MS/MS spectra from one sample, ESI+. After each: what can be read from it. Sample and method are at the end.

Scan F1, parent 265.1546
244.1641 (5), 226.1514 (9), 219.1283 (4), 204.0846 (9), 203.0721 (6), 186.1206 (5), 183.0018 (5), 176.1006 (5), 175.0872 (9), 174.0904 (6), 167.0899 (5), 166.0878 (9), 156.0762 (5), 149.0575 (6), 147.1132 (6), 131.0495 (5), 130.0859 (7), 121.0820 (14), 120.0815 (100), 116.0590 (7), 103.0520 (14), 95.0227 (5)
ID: Likely formula C14H20N2O3 ([M+H]+, ion C14H21N2O3+). Likely class: Carboxylic acids and derivatives. (p = 0.98). RT 2.0 min.
Fragment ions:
95.0227 C4H3N2O+
120.0815 C8H10N+
130.0859 C6H12NO2+
131.0495 C9H7O+
147.1132 C6H15N2O2+
166.0878 C9H12NO2+ loss of C5H9NO
174.0904 C11H12NO+ loss of C3H9NO2
175.0872 C10H11N2O+ loss of C4H10O2
Possible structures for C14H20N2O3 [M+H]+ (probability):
2-(butylcarbamoylamino)-3-phenylpropanoic acid, CCCCNC(=O)NC(Cc1ccccc1)C(=O)O 0.15
other 0.85

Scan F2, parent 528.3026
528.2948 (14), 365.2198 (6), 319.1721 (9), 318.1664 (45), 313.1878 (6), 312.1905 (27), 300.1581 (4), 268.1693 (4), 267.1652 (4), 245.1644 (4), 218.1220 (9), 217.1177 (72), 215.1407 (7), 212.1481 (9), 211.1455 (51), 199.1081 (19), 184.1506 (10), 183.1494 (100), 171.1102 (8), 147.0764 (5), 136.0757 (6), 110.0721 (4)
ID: Likely formula C24H41N5O8 ([M+H]+, ion C24H42N5O8+). (p = 0.96). RT 1.8 min.
Fragment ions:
136.0757 C8H10NO+
147.0764 C5H11N2O3+
183.1494 C10H19N2O+
199.1081 C9H15N2O3+
211.1455 C11H19N2O2+
215.1407 C10H19N2O3+
217.1177 C9H17N2O4+
318.1664 C13H24N3O6+
Possible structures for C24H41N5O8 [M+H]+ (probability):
CC(C)CC(NC(=O)C1CCCN1)C(=O)NC(C(=O)N1CCCC1C(=O)NC(C(=O)O)C(C)O)C(C)O (in silico) 0.13
CCC(C)C(NC(=O)C1CCCN1)C(=O)NC(C(=O)N1CCCC1C(=O)NC(C(=O)O)C(C)O)C(C)O (in silico) 0.05
other 0.82

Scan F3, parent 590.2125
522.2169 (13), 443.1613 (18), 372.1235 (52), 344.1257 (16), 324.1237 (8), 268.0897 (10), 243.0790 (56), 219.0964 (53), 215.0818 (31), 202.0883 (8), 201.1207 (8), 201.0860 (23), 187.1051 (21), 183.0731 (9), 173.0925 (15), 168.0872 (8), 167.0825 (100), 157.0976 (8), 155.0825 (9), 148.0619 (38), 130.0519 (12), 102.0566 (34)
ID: Likely formula C23H35N5O11S ([M+H]+, ion C23H36N5O11S+). Likely class: Polypeptides. (p = 0.94). RT 1.9 min.
Fragment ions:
155.0825 C7H11N2O2+
157.0976 C7H13N2O2+
167.0825 C8H11N2O2+
173.0925 C7H13N2O3+
522.2169 C23H32N5O9+ loss of H4O2S
Possible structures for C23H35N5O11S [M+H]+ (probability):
CSCCC(NC(=O)C1CCC(=O)N1)C(=O)NC(CCC(=O)O)C(=O)NC(C)C(=O)NC(CCC(=O)O)C(=O)O (in silico) 0.23
other 0.77

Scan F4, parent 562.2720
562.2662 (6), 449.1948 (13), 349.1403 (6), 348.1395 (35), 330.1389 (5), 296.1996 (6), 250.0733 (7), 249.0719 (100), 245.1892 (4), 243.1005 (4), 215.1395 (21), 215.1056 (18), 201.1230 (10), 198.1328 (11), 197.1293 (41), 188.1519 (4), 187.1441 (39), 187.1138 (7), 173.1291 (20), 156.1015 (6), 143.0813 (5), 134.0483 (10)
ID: Likely formula C23H39N5O11 ([M+H]+, ion C23H40N5O11+). (p = 0.96). RT 1.7 min.
Fragment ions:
143.0813 C6H11N2O2+
156.1015 C8H14NO2+
173.1291 C8H17N2O2+
187.1441 C9H19N2O2+
197.1293 C10H17N2O2+
201.1230 C9H17N2O3+
215.1395 C10H19N2O3+
245.1892 C17H25O+
348.1395 C13H22N3O8+
449.1948 C22H29N2O8+
562.2662 C23H40N5O11+ (precursor)

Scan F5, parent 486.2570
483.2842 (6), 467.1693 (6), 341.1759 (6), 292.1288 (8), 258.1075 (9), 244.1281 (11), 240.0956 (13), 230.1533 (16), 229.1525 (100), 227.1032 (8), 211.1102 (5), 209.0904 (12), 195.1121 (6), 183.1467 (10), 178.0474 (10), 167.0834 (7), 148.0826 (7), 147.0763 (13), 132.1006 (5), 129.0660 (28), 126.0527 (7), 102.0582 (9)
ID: Likely formula C21H35N5O8 ([M+H]+, ion C21H36N5O8+). (p = 0.92). RT 1.4 min.
Fragment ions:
129.0660 C5H9N2O2+
147.0763 C5H11N2O3+
195.1121 C10H15N2O2+
227.1032 C10H15N2O4+
244.1281 C10H18N3O4+
258.1075 C10H16N3O5+
292.1288 C14H18N3O4+

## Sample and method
Mass spectrometer: maXis
Run type: medium control
Method: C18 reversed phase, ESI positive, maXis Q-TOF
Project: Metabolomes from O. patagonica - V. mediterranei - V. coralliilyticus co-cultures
